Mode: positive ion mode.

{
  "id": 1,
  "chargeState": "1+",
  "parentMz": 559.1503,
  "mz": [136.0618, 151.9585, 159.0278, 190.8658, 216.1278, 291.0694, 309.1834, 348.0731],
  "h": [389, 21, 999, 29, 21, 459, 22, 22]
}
Composition C20H24N8NaO10+; not identified further. Observed at 0.4 min.
Candidates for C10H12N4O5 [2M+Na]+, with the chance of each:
- Inosine, O=c1nc[nH]c2c1ncn2C1OC(CO)C(O)C1O 0.30
- something else 0.70
Peak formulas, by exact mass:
- 136.0618 C5H6N5+

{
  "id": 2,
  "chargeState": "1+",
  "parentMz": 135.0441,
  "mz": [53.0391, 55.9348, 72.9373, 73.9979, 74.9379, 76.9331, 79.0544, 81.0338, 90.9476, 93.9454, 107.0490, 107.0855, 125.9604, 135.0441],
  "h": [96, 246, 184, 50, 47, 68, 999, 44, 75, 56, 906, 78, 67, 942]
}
Composition C8H7O2+; not identified further. Observed at 2.5 min.
Candidates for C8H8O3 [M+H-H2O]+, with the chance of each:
- Mandelic acid, O=C(O)C(O)c1ccccc1 0.36
- something else 0.64
Peak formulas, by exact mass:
- 53.0391 C4H5+ (C4H2O2 lost)
- 79.0544 C6H7+ (C2O2 lost)
- 81.0338 C5H5O+ (C3H2O lost)
- 107.0490 C7H7O+ (CO lost)
- 135.0441 C8H7O2+ precursor

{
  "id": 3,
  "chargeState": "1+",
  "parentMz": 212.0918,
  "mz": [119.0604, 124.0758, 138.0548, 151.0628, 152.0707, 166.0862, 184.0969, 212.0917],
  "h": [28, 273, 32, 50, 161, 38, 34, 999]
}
Ion C10H14NO4+, likely [M+H]+ of C10H13NO4; structure open. Observed at 2.8 min.
Peak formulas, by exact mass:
- 124.0758 C7H10NO+ (C3H4O3 lost)
- 138.0548 C7H8NO2+ (C3H6O2 lost)
- 151.0628 C8H9NO2+•
- 152.0707 C8H10NO2+ (C2H4O2 lost)
- 166.0862 C9H12NO2+ (CH2O2 lost)
- 184.0969 C9H14NO3+ (CO lost)
- 212.0917 C10H14NO4+ precursor

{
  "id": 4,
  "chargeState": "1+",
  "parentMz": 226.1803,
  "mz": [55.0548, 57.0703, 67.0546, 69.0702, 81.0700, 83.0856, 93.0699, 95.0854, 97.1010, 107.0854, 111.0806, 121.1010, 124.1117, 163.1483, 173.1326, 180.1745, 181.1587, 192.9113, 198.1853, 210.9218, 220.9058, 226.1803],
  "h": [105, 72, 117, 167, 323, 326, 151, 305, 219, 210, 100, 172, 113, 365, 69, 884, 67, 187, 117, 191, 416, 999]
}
Composition C13H24NO2+; not identified further. Observed at 4.3 min.
Peak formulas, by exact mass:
- 55.0548 C4H7+
- 57.0703 C4H9+
- 67.0546 C5H7+
- 69.0702 C5H9+
- 81.0700 C6H9+
- 83.0856 C6H11+
- 93.0699 C7H9+
- 95.0854 C7H11+
- 97.1010 C7H13+
- 107.0854 C8H11+
- 111.0806 C7H11O+
- 121.1010 C9H13+
- 124.1117 C8H14N+
- 163.1483 C12H19+ (CH5NO2 lost)
- 173.1326 C13H17+ (2 H2O + NH3 lost)
- 180.1745 C12H22N+ (CH2O2 lost)
- 181.1587 C12H21O+ (CH3NO lost)
- 198.1853 C12H24NO+ (CO lost)
- 226.1803 C13H24NO2+ precursor

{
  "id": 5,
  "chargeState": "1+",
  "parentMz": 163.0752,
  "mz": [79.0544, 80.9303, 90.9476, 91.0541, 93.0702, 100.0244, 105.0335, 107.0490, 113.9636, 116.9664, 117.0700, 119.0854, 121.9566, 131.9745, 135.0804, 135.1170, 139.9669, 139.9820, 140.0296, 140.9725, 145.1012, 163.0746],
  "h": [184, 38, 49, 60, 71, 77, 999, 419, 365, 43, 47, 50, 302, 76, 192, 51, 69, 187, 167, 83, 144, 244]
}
Ion C10H11O2+, likely [M+H]+ of C10H10O2; structure open. Observed at 4.4 min.
Candidates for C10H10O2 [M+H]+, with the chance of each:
- Allyl benzoate, C=CCOC(=O)c1ccccc1 0.32
- Benzoylacetone, CC(=O)CC(=O)c1ccccc1 0.12
- tricyclo[5.2.1.02,6]dec-2(6)-ene-3,5-dione, O=C1CC(=O)C2=C1C1CCC2C1 0.05
- something else 0.51
Peak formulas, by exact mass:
- 79.0544 C6H7+ (C4H4O2 lost)
- 91.0541 C7H7+ (C3H4O2 lost)
- 93.0702 C7H9+ (C3H2O2 lost)
- 105.0335 C7H5O+ (C3H6O lost)
- 107.0490 C7H7O+ (C3H4O lost)
- 117.0700 C9H9+ (CH2O2 lost)
- 119.0854 C9H11+ (CO2 lost)
- 135.0804 C9H11O+ (CO lost)
- 163.0746 C10H11O2+ precursor

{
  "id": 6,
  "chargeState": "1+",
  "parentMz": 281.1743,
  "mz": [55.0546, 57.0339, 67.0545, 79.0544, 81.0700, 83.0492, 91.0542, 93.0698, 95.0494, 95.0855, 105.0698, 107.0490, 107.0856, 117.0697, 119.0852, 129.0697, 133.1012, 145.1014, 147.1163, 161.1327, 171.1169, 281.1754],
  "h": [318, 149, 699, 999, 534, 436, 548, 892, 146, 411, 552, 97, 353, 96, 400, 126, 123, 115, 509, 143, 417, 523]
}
Composition C16H25O4+; not identified further. Observed at 4.4 min.
Peak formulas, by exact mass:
- 55.0546 C4H7+
- 57.0339 C3H5O+
- 67.0545 C5H7+
- 79.0544 C6H7+
- 81.0700 C6H9+
- 83.0492 C5H7O+
- 91.0542 C7H7+
- 93.0698 C7H9+
- 95.0494 C6H7O+
- 95.0855 C7H11+
- 105.0698 C8H9+
- 107.0490 C7H7O+
- 107.0856 C8H11+
- 117.0697 C9H9+
- 119.0852 C9H11+
- 129.0697 C10H9+
- 133.1012 C10H13+
- 145.1014 C11H13+
- 147.1163 C11H15+
- 161.1327 C12H17+
- 171.1169 C13H15+
- 281.1754 C16H25O4+ precursor

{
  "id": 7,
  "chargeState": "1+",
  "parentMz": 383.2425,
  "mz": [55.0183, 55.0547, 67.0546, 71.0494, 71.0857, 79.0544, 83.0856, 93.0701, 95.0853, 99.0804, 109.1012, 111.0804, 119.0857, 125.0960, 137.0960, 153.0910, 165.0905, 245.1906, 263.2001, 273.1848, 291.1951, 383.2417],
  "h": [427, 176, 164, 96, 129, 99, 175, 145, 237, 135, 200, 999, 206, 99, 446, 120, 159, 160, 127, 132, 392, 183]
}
Composition C21H35O6+; not identified further. Observed at 4.8 min.
Peak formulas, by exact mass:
- 55.0183 C3H3O+
- 55.0547 C4H7+
- 67.0546 C5H7+
- 71.0494 C4H7O+
- 71.0857 C5H11+
- 79.0544 C6H7+
- 83.0856 C6H11+
- 93.0701 C7H9+
- 95.0853 C7H11+
- 99.0804 C6H11O+
- 109.1012 C8H13+
- 111.0804 C7H11O+
- 119.0857 C9H11+
- 125.0960 C8H13O+
- 137.0960 C9H13O+
- 153.0910 C9H13O2+
- 165.0905 C10H13O2+
- 245.1906 C17H25O+
- 263.2001 C17H27O2+
- 273.1848 C18H25O2+
- 291.1951 C18H27O3+ (C3H8O3 lost)
- 383.2417 C21H35O6+ precursor

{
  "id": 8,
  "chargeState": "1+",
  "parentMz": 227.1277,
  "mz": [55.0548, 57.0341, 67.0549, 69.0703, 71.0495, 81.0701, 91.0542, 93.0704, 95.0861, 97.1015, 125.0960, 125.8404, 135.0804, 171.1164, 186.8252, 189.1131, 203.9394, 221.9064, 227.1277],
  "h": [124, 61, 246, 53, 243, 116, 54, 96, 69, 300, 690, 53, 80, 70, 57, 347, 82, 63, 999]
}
Composition C12H19O4+; not identified further. Observed at 5.0 min.
Peak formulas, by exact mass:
- 55.0548 C4H7+
- 57.0341 C3H5O+
- 67.0549 C5H7+
- 69.0703 C5H9+
- 71.0495 C4H7O+
- 81.0701 C6H9+
- 91.0542 C7H7+
- 93.0704 C7H9+
- 95.0861 C7H11+
- 97.1015 C7H13+
- 125.0960 C8H13O+
- 135.0804 C9H11O+ (C3H8O3 lost)
- 227.1277 C12H19O4+ precursor

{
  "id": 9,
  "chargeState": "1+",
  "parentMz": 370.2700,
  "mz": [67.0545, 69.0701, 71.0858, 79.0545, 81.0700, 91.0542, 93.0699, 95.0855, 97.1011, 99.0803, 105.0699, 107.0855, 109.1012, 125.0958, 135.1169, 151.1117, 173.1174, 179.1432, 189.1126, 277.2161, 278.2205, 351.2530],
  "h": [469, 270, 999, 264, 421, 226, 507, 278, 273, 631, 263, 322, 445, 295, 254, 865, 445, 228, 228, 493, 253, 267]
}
Level 4: C19H35N3O4 | [M+H]+. Observed at 5.1 min.
Peak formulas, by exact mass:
- 67.0545 C5H7+
- 69.0701 C5H9+
- 71.0858 C5H11+
- 79.0545 C6H7+
- 81.0700 C6H9+
- 91.0542 C7H7+
- 93.0699 C7H9+
- 95.0855 C7H11+
- 97.1011 C7H13+
- 99.0803 C6H11O+
- 105.0699 C8H9+
- 107.0855 C8H11+
- 109.1012 C8H13+
- 125.0958 C8H13O+
- 135.1169 C10H15+
- 151.1117 C10H15O+
- 173.1174 C9H17O3+
- 179.1432 C12H19O+
- 189.1126 C9H17O4+
- 277.2161 C18H29O2+ (CH7N3O2 lost)

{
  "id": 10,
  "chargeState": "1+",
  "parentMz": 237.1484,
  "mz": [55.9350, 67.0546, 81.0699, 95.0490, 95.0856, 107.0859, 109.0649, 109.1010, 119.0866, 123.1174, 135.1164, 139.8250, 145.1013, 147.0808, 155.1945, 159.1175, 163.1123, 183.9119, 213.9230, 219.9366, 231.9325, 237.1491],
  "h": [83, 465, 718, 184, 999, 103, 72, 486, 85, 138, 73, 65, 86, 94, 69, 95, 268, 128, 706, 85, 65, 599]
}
Composition C14H21O3+; not identified further. Observed at 5.3 min.
Peak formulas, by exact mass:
- 67.0546 C5H7+
- 81.0699 C6H9+
- 95.0490 C6H7O+
- 95.0856 C7H11+
- 107.0859 C8H11+
- 109.0649 C7H9O+
- 109.1010 C8H13+
- 123.1174 C9H15+
- 135.1164 C10H15+
- 145.1013 C11H13+ (C3H8O3 lost)
- 147.0808 C10H11O+ (C4H10O2 lost)
- 159.1175 C12H15+ (C2H6O3 lost)
- 163.1123 C11H15O+ (C3H6O2 lost)
- 237.1491 C14H21O3+ precursor

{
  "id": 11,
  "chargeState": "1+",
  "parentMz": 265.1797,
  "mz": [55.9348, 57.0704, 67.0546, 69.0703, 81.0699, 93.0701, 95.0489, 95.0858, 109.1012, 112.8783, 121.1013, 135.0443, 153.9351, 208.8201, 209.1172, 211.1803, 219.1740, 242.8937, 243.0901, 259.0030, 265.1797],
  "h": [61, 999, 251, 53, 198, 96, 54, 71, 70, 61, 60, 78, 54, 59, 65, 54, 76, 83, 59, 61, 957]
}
Composition C16H25O3+; not identified further. Observed at 5.6 min.
Peak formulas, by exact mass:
- 57.0704 C4H9+
- 67.0546 C5H7+
- 69.0703 C5H9+
- 81.0699 C6H9+
- 93.0701 C7H9+
- 95.0489 C6H7O+
- 95.0858 C7H11+
- 109.1012 C8H13+
- 121.1013 C9H13+
- 135.0443 C8H7O2+
- 209.1172 C12H17O3+ (C4H8 lost)
- 219.1740 C15H23O+ (CH2O2 lost)
- 265.1797 C16H25O3+ precursor

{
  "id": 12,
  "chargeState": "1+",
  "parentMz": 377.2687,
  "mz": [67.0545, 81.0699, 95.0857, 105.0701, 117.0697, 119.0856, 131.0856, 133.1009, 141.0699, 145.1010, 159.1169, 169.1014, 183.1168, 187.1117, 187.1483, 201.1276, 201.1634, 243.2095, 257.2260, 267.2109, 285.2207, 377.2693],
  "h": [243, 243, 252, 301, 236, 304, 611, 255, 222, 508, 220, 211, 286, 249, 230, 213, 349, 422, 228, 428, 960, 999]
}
Composition C23H37O4+; not identified further. Observed at 5.9 min.
Peak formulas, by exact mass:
- 67.0545 C5H7+
- 81.0699 C6H9+
- 95.0857 C7H11+
- 105.0701 C8H9+
- 117.0697 C9H9+
- 119.0856 C9H11+
- 131.0856 C10H11+
- 133.1009 C10H13+
- 141.0699 C11H9+
- 145.1010 C11H13+
- 159.1169 C12H15+
- 169.1014 C13H13+
- 183.1168 C14H15+
- 187.1117 C13H15O+
- 187.1483 C14H19+
- 201.1276 C14H17O+
- 201.1634 C15H21+
- 257.2260 C19H29+
- 267.2109 C20H27+
- 285.2207 C20H29O+ (C3H8O3 lost)
- 377.2693 C23H37O4+ precursor

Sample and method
Source: Mus musculus
MS platform: Q Exactive
This injection: sex: female; extract: methanol-water (1:1); material: adrenal gland; method: C18 reverse phase, positive ESI, Q Exactive
Project: ABX 3D Mouse Plates 17-21
Repository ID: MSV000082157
